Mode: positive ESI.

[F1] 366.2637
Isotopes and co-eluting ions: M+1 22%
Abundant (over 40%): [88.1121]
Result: The ion is C21H36NO4+. RT 638 s. CE 30.
Annotated peaks: 88.1121 C5H14N+

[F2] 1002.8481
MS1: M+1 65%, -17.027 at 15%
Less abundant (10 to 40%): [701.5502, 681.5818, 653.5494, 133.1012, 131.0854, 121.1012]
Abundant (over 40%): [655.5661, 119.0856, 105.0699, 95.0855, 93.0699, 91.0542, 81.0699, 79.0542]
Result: Lipid: TG 62:9 (C65H108O6, [M+NH4]+). RT 638 s. CE 30.
Annotated peaks: 79.0542 C6H7+ | 81.0699 C6H9+ | 91.0542 C7H7+ | 93.0699 C7H9+ | 95.0855 C7H11+ | 105.0699 C8H9+ | 119.0856 C9H11+ | 121.1012 C9H13+ | 131.0854 C10H11+ | 133.1012 C10H13+ | 653.5494 C43H73O4+ | 655.5661 C43H75O4+ | 681.5818 C45H77O4+ | 701.5502 C47H73O4+

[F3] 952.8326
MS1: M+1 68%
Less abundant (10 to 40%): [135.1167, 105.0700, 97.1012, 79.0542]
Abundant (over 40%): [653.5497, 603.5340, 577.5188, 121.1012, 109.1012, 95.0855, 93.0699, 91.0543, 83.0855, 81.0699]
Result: Level 3: TG 58:6 | C61H106O6 | [M+NH4]+. Only the total of carbons and double bonds is known. RT 639 s. CE 30.
Annotated peaks: 79.0542 C6H7+ | 81.0699 C6H9+ | 83.0855 C6H11+ | 91.0543 C7H7+ | 93.0699 C7H9+ | 95.0855 C7H11+ | 97.1012 C7H13+ | 105.0700 C8H9+ | 109.1012 C8H13+ | 121.1012 C9H13+ | 135.1167 C10H15+ | 577.5188 C37H69O4+ | 603.5340 C39H71O4+ | 653.5497 C43H73O4+

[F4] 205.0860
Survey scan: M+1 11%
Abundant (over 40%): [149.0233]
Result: The ion is C12H13O3+. RT 640 s. CE 30.
Annotated peaks: 149.0233 C8H5O3+ (C4H8 lost)

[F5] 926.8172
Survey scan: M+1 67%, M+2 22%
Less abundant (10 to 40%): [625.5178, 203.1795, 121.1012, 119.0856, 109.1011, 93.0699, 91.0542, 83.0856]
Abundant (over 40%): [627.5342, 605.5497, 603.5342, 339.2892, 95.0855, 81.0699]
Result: triacylglycerol; TG 56:5; C59H104O6; [M+NH4]+. RT 638 s. CE 30.
Annotated peaks: 81.0699 C6H9+ | 83.0856 C6H11+ | 91.0542 C7H7+ | 93.0699 C7H9+ | 95.0855 C7H11+ | 109.1011 C8H13+ | 119.0856 C9H11+ | 121.1012 C9H13+ | 203.1795 C15H23+ | 339.2892 C21H39O3+ | 603.5342 C39H71O4+ | 605.5497 C39H73O4+ | 625.5178 C41H69O4+ | 627.5342 C41H71O4+

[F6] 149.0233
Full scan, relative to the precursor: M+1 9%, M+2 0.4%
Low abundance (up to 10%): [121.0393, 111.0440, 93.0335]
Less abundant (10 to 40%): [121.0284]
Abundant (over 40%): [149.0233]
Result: The ion is C8H5O3+. RT 639 s. CE 30.
Annotated peaks: 93.0335 C6H5O+ (C2O2 lost) | 121.0284 C7H5O2+ (CO lost) | 149.0233 C8H5O3+ precursor

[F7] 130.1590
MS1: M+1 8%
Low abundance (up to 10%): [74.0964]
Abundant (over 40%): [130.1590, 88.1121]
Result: The ion is C8H20N+. RT 639 s. CE 30.
Annotated peaks: 74.0964 C4H12N+ (C4H8 lost) | 88.1121 C5H14N+ (C3H6 lost) | 130.1590 C8H20N+ precursor

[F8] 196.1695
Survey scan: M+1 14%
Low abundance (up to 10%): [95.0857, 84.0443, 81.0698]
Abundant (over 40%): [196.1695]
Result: The ion is C12H22NO+. RT 639 s. CE 30.
Annotated peaks: 81.0698 C6H9+ (C6H13NO lost) | 84.0443 C4H6NO+ (C8H16 lost) | 95.0857 C7H11+ (C5H11NO lost) | 196.1695 C12H22NO+ precursor

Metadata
Source: Homo sapiens
MS platform: Thermo Q Exactive HF hybrid Orbitrap
Mass range: lowmz
Treatment: fatty acid supplementation
Method: reversed phase C18, positive mode
Genotype: HADHA mutant
Time: 12 days
Material: iPSC-derived cardiomyocytes
Data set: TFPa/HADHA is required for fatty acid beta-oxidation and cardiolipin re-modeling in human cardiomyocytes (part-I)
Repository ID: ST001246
